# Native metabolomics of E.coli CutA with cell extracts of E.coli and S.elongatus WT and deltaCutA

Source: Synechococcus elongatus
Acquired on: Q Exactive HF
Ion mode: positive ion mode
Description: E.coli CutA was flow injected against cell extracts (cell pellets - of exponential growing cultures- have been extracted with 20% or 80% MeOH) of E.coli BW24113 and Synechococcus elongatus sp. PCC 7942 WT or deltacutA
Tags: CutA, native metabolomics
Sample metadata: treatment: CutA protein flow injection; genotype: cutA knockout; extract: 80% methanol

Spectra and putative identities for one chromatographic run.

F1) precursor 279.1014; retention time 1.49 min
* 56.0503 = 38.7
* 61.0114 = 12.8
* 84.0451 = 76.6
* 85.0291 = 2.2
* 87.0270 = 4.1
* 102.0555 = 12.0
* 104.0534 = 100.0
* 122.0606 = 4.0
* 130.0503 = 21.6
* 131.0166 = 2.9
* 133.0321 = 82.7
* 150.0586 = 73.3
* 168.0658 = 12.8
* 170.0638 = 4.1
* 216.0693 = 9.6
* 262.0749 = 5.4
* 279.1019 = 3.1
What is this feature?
[M+H]+, C10H18N2O5S, CSCCC(NC(=O)CCC(N)C(=O)O)C(=O)O, gamma-Glutamylmethionine [level 2]. Compound class: Carboxylic acids and derivatives.
Peaks: 56.0503 C3H6N+; 61.0114 C2H5S+; 84.0451 C4H6NO+; 85.0291 C4H5O2+; 87.0270 C4H7S+; 102.0555 C4H8NO2+ (piece *CCC(N)C(=O)O); 104.0534 C4H10NS+; 122.0606 C7H8NO+; 130.0503 C5H8NO3+ (piece *C(=O)CCC(N)C(=O)O); 131.0166 C5H7O2S+; 133.0321 C5H9O2S+ (piece *C(CCSC)C(=O)O); 150.0586 C5H12NO2S+ (piece *NC(CCSC)C(=O)O); 168.0658 C8H10NO3+; 170.0638 C8H12NOS+; 216.0693 C9H14NO3S+; 262.0749 C10H16NO5S+; 279.1019 C10H19N2O5S+ (precursor)

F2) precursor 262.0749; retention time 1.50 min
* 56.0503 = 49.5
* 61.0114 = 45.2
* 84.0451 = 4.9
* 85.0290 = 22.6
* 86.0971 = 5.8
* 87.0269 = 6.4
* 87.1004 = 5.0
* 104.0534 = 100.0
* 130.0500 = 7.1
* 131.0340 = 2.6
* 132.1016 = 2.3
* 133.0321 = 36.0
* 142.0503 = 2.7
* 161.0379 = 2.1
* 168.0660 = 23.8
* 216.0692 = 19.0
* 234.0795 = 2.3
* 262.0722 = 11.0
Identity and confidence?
Composition C10H16NO5S+; not identified further. Class: Carboxylic acids and derivatives.
Possible structures for C10H15NO5S [M+H]+ (probability): CSCCC(NC(=O)C1CCC(=O)O1)C(=O)O (in silico), p=5%; CSCCC(NC(=O)C1=COCCO1)C(=O)O, p=5%; CSCCC(NC(=O)CCC(=O)C=O)C(=O)O (in silico), p=4%; none of these, p=86%
Peaks: 56.0503 C3H6N+; 61.0114 C2H5S+; 84.0451 C4H6NO+; 85.0290 C4H5O2+; 86.0971 C5H12N+; 87.0269 C4H7S+; 104.0534 C4H10NS+; 130.0500 C5H8NO3+; 133.0321 C5H9O2S+; 168.0660 C8H10NO3+; 216.0692 C9H14NO3S+; 262.0722 C10H16NO5S+ (precursor)

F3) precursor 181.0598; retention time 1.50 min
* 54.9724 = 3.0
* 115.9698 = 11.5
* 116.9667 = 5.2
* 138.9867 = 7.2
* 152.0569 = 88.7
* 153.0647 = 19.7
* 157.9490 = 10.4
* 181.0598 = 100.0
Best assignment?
No confident match or formula.

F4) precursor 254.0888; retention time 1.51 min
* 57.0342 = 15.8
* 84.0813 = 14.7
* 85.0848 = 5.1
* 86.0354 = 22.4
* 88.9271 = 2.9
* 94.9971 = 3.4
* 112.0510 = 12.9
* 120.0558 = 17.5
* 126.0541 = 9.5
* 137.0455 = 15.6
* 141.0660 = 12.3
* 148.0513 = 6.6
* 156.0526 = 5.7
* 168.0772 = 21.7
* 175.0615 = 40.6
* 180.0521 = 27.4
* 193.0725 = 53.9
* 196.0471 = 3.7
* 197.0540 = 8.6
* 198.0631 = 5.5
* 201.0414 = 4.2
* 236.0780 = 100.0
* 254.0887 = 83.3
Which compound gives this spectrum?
Likely formula C9H11N5O4 ([M+H]+, ion C9H12N5O4+). Class: Pteridines and derivatives.
Possible structures for C9H11N5O4 [M+H]+ (probability): CCC(=O)C1=Nc2c([nH]c(N)nc2=O)N(O)C1O (in silico), p=7%; CC(O)C(O)C1=NC2=NC(=N)NC(=O)C2NC1=O, p=4%; CC(O)C(=O)C1=Nc2c([nH]c(N)nc2=O)NC1O (in silico), p=4%; none of these, p=85%
Peaks: 57.0342 C3H5O+; 84.0813 C5H10N+; 112.0510 C4H6N3O+; 120.0558 C6H6N3+; 137.0455 C5H5N4O+; 141.0660 C6H9N2O2+; 148.0513 C7H6N3O+; 168.0772 C7H10N3O2+; 175.0615 C8H7N4O+; 180.0521 C6H6N5O2+; 193.0725 C8H9N4O2+; 198.0631 C6H8N5O3+; 201.0414 C9H5N4O2+; 236.0780 C9H10N5O3+; 254.0887 C9H12N5O4+ (precursor)

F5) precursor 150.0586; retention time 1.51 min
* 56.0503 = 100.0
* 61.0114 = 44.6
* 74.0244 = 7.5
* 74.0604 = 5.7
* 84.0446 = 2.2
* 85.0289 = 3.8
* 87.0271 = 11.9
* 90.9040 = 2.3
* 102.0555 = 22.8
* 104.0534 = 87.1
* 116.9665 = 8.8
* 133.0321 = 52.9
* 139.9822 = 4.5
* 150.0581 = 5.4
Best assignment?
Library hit: Methionine; C5H11NO2S; [M+H]+; CSCCC(N)C(=O)O. Class: Carboxylic acids and derivatives. May be an in-source fragment of F1.
Peaks: 56.0503 C3H6N+; 61.0114 C2H5S+; 74.0244 C2H4NO2+; 74.0604 C3H8NO+; 84.0446 C4H6NO+; 85.0289 C4H5O2+; 87.0271 C4H7S+; 102.0555 C4H8NO2+; 104.0534 C4H10NS+; 133.0321 C5H9O2S+; 150.0581 C5H12NO2S+ (precursor)

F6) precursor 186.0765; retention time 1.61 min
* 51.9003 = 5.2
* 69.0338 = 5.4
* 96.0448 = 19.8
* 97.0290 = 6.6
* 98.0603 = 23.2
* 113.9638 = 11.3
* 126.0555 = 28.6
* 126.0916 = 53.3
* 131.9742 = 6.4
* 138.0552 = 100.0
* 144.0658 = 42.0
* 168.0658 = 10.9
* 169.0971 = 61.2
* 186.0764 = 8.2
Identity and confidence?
Composition C8H12NO4+; not identified further.
Peaks: 69.0338 C4H5O+; 96.0448 C5H6NO+; 97.0290 C5H5O2+; 98.0603 C5H8NO+; 126.0555 C6H8NO2+; 138.0552 C7H8NO2+; 144.0658 C6H10NO3+; 168.0658 C8H10NO3+; 186.0764 C8H12NO4+ (precursor)

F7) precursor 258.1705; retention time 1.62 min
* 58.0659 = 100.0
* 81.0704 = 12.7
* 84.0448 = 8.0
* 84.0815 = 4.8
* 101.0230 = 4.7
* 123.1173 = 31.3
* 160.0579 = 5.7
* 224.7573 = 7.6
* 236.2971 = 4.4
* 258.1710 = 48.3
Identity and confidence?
Likely formula C13H23NO4 ([M+H]+, ion C13H24NO4+).
Possible structures for C13H23NO4 [M+H]+ (probability): 4-oxo-4-(2,2,6,6-tetramethylpiperidin-4-yl)oxybutanoic acid, CC1(C)CC(OC(=O)CCC(=O)O)CC(C)(C)N1, p=39%; COC(=O)CC(=O)OC1CC(C)(C)NC(C)(C)C1, p=7%; none of these, p=54%
Peaks: 58.0659 C3H8N+; 81.0704 C6H9+; 84.0448 C4H6NO+; 84.0815 C5H10N+; 101.0230 C4H5O3+; 123.1173 C9H15+; 258.1710 C13H24NO4+ (precursor)

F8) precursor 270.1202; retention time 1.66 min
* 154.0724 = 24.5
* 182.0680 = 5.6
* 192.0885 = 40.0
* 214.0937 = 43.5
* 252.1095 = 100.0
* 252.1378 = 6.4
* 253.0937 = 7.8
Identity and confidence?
Likely formula C10H15N5O4 ([M+H]+, ion C10H16N5O4+).
Peaks: 154.0724 C5H8N5O+; 182.0680 C6H8N5O2+; 192.0885 C8H10N5O+; 214.0937 C7H12N5O3+; 252.1095 C10H14N5O3+; 253.0937 C10H13N4O4+

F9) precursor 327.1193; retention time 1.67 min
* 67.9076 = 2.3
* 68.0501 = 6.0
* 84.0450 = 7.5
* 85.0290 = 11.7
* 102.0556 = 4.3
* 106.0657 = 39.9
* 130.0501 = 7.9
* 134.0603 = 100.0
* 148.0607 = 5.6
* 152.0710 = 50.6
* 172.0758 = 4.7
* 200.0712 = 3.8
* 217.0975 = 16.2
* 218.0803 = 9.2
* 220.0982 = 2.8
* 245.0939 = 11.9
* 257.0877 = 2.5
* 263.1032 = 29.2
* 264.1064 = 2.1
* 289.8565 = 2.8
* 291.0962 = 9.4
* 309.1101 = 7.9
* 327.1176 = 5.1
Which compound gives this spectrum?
Likely formula C14H18N2O7 ([M+H]+, ion C14H19N2O7+). Class: Carboxylic acids and derivatives.
Peaks: 68.0501 C4H6N+; 84.0450 C4H6NO+; 85.0290 C4H5O2+; 102.0556 C4H8NO2+; 106.0657 C7H8N+; 130.0501 C5H8NO3+; 134.0603 C8H8NO+; 148.0607 C5H10NO4+; 152.0710 C8H10NO2+; 172.0758 C11H10NO+; 217.0975 C12H13N2O2+; 245.0939 C13H13N2O3+; 263.1032 C13H15N2O4+; 309.1101 C14H17N2O6+; 327.1176 C14H19N2O7+ (precursor)

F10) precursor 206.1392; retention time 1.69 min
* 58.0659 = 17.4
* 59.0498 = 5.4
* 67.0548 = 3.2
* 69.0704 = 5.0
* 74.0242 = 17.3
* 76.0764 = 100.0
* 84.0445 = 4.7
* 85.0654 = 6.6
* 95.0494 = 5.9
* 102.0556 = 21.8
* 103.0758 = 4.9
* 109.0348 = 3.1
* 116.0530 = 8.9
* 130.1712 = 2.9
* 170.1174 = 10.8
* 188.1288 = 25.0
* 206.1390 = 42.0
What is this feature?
[M+H]+, C9H19NO4, N(CCCO)C(=O)C(O)C(C)(C)CO, Dexpanthenol [level 2]. Class: Lipids and lipid-like molecules > Fatty Acyls.
Peaks: 58.0659 C3H8N+; 59.0498 C3H7O+; 67.0548 C5H7+; 69.0704 C5H9+; 74.0242 C2H4NO2+; 76.0764 C3H10NO+; 84.0445 C4H6NO+; 85.0654 C5H9O+; 95.0494 C6H7O+; 102.0556 C4H8NO2+ (piece *C(=O)NCCCO); 103.0758 C5H11O2+ (piece *C(O)C(C)(C)CO); 170.1174 C9H16NO2+; 188.1288 C9H18NO3+; 206.1390 C9H20NO4+ (precursor)

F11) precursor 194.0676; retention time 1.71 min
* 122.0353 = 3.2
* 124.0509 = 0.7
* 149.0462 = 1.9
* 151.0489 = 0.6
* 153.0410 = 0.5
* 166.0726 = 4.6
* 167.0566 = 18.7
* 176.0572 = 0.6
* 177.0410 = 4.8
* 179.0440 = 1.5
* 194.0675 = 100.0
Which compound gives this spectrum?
Likely formula C7H7N5O2 ([M+H]+, ion C7H8N5O2+). Class: Pteridines and derivatives.
Possible structures for C7H7N5O2 [M+H]+ (probability): 6-(hydroxymethyl)-2-imino-1H-pteridin-4-ol, N=c1nc(O)c2nc(CO)cnc2[nH]1, p=43%; 2-amino-3-methyl-5H-pteridine-4,6-dione, Cn1c(N)nc2ncc(=O)[nH]c2c1=O, p=8%; 2-amino-7-methyl-3,5-dihydropteridine-4,6-dione, Cc1nc2[nH]c(=N)nc(O)c2[nH]c1=O, p=5%; 2-amino-3-methyl-8H-pteridine-4,7-dione, Cn1c(N)nc2[nH]c(=O)cnc2c1=O, p=3%; none of these, p=41%
Peaks: 122.0353 C5H4N3O+; 149.0462 C6H5N4O+; 166.0726 C6H8N5O+; 167.0566 C6H7N4O2+; 177.0410 C7H5N4O2+; 194.0675 C7H8N5O2+ (precursor)

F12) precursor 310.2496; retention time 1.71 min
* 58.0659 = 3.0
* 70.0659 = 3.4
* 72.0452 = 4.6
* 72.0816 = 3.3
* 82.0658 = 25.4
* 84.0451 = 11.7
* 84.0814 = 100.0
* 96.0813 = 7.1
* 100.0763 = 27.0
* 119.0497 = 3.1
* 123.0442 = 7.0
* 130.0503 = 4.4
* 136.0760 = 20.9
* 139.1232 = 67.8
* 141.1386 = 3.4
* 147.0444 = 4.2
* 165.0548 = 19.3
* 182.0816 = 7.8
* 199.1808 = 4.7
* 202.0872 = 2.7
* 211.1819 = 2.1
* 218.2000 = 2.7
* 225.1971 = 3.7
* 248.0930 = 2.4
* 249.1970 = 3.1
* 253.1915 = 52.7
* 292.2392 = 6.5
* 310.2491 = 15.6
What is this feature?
Likely formula C17H31N3O2 ([M+H]+, ion C17H32N3O2+).
Peaks: 72.0452 C3H6NO+; 82.0658 C5H8N+; 84.0451 C4H6NO+; 84.0814 C5H10N+; 96.0813 C6H10N+; 100.0763 C5H10NO+; 123.0442 C7H7O2+; 136.0760 C8H10NO+; 139.1232 C8H15N2+; 147.0444 C9H7O2+; 199.1808 C11H23N2O+; 253.1915 C14H25N2O2+; 292.2392 C17H30N3O+; 310.2491 C17H32N3O2+ (precursor)

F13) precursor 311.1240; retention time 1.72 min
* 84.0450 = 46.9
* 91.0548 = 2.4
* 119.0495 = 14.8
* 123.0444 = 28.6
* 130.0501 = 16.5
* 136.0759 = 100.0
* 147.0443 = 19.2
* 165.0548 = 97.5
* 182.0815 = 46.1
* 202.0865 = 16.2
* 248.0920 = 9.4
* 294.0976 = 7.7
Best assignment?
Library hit: Glutamyltyrosine; C14H18N2O6; [M+H]+; NC(CCC(=O)NC(Cc1ccc(O)cc1)C(=O)O)C(=O)O.
Peaks: 84.0450 C4H6NO+; 91.0548 C7H7+ benzyl/tropylium; 119.0495 C8H7O+; 123.0444 C7H7O2+; 130.0501 C5H8NO3+ (piece *C(=O)CCC(N)C(=O)O); 136.0759 C8H10NO+ tyrosine immonium; 147.0443 C9H7O2+; 165.0548 C9H9O3+ (piece *C(Cc1ccc(O)cc1)C(=O)O); 182.0815 C9H12NO3+ (piece *NC(Cc1ccc(O)cc1)C(=O)O); 202.0865 C12H12NO2+; 248.0920 C13H14NO4+; 294.0976 C14H16NO6+

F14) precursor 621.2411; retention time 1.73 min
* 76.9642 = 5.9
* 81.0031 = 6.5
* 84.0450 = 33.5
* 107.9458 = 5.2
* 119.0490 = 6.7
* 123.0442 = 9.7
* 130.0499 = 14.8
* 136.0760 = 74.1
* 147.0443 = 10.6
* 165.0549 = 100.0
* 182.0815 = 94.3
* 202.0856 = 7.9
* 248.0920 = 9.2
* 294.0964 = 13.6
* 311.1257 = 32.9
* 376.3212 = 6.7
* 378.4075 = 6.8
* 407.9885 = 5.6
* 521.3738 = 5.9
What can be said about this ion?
Composition C28H37N4O12+; not identified further.
Possible structures for C14H18N2O6 [2M+H]+ (probability): Glutamyltyrosine, NC(CCC(=O)NC(Cc1ccc(O)cc1)C(=O)O)C(=O)O, p=30%; none of these, p=70%
Peaks: 84.0450 C4H6NO+; 119.0490 C8H7O+; 123.0442 C7H7O2+; 130.0499 C5H8NO3+; 136.0760 C8H10NO+; 147.0443 C9H7O2+; 165.0549 C9H9O3+; 182.0815 C9H12NO3+; 248.0920 C13H14NO4+; 311.1257 C14H19N2O6+

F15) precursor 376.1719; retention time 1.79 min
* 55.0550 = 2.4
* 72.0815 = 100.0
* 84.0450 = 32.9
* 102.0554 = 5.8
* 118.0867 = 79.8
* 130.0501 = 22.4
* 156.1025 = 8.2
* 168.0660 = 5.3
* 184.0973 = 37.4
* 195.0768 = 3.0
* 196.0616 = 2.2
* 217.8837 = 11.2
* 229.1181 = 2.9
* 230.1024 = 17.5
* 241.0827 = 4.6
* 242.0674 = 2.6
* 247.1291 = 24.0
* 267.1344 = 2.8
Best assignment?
Likely formula C15H25N3O8 ([M+H]+, ion C15H26N3O8+).
Possible structures for C15H25N3O8 [M+H]+ (probability): CC(C)C(NC(=O)CCC(NC(=O)CCC(N)C(=O)O)C(=O)O)C(=O)O (in silico), p=19%; none of these, p=81%
Peaks: 72.0815 C4H10N+; 84.0450 C4H6NO+; 102.0554 C4H8NO2+; 118.0867 C5H12NO2+; 130.0501 C5H8NO3+; 156.1025 C8H14NO2+; 168.0660 C8H10NO3+; 184.0973 C9H14NO3+; 230.1024 C10H16NO5+; 241.0827 C10H13N2O5+; 247.1291 C10H19N2O5+

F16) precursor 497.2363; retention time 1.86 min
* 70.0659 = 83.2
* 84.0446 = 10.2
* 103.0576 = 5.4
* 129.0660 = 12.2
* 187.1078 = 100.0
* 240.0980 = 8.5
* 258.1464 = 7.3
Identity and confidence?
Composition C21H33N6O8+; not identified further. Class: Polypeptides.
Peaks: 70.0659 C4H8N+; 84.0446 C4H6NO+; 129.0660 C5H9N2O2+; 187.1078 C8H15N2O3+; 240.0980 C10H14N3O4+; 258.1464 C11H20N3O4+

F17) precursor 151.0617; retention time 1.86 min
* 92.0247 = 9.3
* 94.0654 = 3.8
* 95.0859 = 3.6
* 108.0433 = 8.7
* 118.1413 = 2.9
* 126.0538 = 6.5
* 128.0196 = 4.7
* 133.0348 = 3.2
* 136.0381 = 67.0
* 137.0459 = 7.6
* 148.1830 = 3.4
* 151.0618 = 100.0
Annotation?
Composition C6H7N4O+; not identified further.
Peaks: 92.0247 C4H2N3+; 108.0433 C4H4N4+•; 136.0381 C5H4N4O+•; 137.0459 C5H5N4O+; 151.0618 C6H7N4O+ (precursor)

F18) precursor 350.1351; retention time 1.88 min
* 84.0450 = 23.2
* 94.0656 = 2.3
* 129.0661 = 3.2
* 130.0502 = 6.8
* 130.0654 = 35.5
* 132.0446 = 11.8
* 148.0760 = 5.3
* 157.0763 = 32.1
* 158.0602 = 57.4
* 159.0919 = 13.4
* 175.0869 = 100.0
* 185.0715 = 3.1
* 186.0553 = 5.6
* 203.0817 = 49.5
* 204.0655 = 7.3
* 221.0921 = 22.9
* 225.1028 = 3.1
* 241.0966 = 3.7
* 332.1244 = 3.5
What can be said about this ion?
Likely formula C16H19N3O6 ([M+H]+, ion C16H20N3O6+). Class: Carboxylic acids and derivatives.
Possible structures for C16H19N3O6 [M+H]+ (probability): NC(CCC(=O)NC(CC1C(=O)Nc2ccccc21)C(=O)O)C(=O)O (in silico), p=14%; none of these, p=86%
Peaks: 84.0450 C4H6NO+; 130.0502 C5H8NO3+; 130.0654 C9H8N+; 132.0446 C8H6NO+; 148.0760 C9H10NO+; 157.0763 C10H9N2+; 158.0602 C10H8NO+; 159.0919 C10H11N2+; 175.0869 C10H11N2O+; 186.0553 C11H8NO2+; 203.0817 C11H11N2O2+; 204.0655 C11H10NO3+; 221.0921 C11H13N2O3+

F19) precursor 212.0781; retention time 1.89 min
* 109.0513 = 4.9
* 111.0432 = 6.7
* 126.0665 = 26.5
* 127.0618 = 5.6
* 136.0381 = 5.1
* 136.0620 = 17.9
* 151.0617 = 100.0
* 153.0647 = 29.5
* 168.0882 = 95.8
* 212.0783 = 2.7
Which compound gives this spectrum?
Likely formula C7H9N5O3 ([M+H]+, ion C7H10N5O3+).
Peaks: 109.0513 C4H5N4+; 126.0665 C5H8N3O+; 127.0618 C4H7N4O+; 136.0620 C5H6N5+; 151.0617 C6H7N4O+; 168.0882 C6H10N5O+; 212.0783 C7H10N5O3+ (precursor)

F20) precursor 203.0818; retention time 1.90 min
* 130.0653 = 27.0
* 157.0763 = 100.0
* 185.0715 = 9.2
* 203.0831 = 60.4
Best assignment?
Composition C11H11N2O2+; not identified further.
Possible structures for C11H10N2O2 [M+H]+ (probability): Imino-tryptophan, N=C(Cc1c[nH]c2ccccc12)C(=O)O, p=11%; none of these, p=89%
Peaks: 130.0653 C9H8N+; 157.0763 C10H9N2+; 185.0715 C11H9N2O+; 203.0831 C11H11N2O2+ (precursor)

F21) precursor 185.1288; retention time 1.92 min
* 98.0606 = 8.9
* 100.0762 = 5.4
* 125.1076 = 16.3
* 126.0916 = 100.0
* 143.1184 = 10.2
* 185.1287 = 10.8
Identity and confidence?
Composition C9H17N2O2+; not identified further. Class: Pyrrolidines.
Peaks: 98.0606 C5H8NO+; 100.0762 C5H10NO+; 125.1076 C7H13N2+; 126.0916 C7H12NO+; 143.1184 C7H15N2O+; 185.1287 C9H17N2O2+ (precursor)

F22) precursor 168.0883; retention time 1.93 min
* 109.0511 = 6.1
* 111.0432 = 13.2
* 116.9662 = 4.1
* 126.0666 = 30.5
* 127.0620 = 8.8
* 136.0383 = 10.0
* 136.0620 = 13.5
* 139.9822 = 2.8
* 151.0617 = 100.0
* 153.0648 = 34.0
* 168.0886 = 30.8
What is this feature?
Composition C6H10N5O+; not identified further.
Peaks: 109.0511 C4H5N4+; 111.0432 C4H5N3O+•; 126.0666 C5H8N3O+; 127.0620 C4H7N4O+; 136.0620 C5H6N5+; 151.0617 C6H7N4O+; 153.0648 C5H7N5O+•; 168.0886 C6H10N5O+ (precursor)
